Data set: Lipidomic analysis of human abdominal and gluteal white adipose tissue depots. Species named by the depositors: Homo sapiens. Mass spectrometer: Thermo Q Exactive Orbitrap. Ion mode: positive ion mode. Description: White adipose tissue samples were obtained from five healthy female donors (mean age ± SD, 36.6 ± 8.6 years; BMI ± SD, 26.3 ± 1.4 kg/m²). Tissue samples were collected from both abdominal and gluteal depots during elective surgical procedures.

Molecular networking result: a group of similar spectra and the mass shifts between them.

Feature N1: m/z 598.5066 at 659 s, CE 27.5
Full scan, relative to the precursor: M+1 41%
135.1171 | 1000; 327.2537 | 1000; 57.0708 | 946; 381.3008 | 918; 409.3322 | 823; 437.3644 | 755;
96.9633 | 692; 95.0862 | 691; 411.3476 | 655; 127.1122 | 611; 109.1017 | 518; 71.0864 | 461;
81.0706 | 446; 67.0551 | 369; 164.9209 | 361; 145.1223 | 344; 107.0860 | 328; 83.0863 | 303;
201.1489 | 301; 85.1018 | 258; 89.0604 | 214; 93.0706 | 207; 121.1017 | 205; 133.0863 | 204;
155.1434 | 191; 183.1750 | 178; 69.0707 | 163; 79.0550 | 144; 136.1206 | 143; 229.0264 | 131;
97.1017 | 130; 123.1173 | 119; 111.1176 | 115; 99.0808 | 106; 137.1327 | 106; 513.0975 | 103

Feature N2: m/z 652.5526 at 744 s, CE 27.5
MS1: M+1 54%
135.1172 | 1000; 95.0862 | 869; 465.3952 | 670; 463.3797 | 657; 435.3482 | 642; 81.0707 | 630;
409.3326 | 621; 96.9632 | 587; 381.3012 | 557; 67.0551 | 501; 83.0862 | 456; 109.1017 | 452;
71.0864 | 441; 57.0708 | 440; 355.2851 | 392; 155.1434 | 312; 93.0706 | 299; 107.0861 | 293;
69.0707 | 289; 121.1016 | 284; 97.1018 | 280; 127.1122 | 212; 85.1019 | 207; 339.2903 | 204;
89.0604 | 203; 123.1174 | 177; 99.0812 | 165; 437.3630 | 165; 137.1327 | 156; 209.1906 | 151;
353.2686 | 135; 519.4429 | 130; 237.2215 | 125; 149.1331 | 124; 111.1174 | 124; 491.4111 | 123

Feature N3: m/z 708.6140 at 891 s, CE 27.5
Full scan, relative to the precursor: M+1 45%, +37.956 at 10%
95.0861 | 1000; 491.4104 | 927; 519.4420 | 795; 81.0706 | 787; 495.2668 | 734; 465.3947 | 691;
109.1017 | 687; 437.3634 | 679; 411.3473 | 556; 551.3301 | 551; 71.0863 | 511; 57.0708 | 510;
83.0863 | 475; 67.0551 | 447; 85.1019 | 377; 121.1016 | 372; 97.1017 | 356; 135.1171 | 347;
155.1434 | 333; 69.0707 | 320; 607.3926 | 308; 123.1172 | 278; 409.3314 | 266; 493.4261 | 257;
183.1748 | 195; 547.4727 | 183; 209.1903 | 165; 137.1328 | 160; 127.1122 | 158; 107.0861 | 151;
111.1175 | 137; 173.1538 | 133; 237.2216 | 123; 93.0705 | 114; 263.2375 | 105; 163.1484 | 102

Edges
N3 - N2: 56.0614 (+C4H8)
N2 - N1: 54.0460 (+C4H6)

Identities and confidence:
N2: Main product ions: 465.3952 C29H53O4+, 463.3797 C29H51O4+, 435.3482 C27H47O4+, 95.0862 C7H11+. Lipid: TG 36:2 (C39H70O6, [M+NH4]+).
N3: Fragments: 519.4420 C33H59O4+, 491.4104 C31H55O4+, 465.3947 C29H53O4+, 109.1017 C8H13+, 95.0861 C7H11+, 81.0706 C6H9+. triacylglycerol; TG 40:2; C43H78O6; [M+NH4]+.
N1: Lipid: TG 32:1 (C35H64O6, [M+NH4]+).
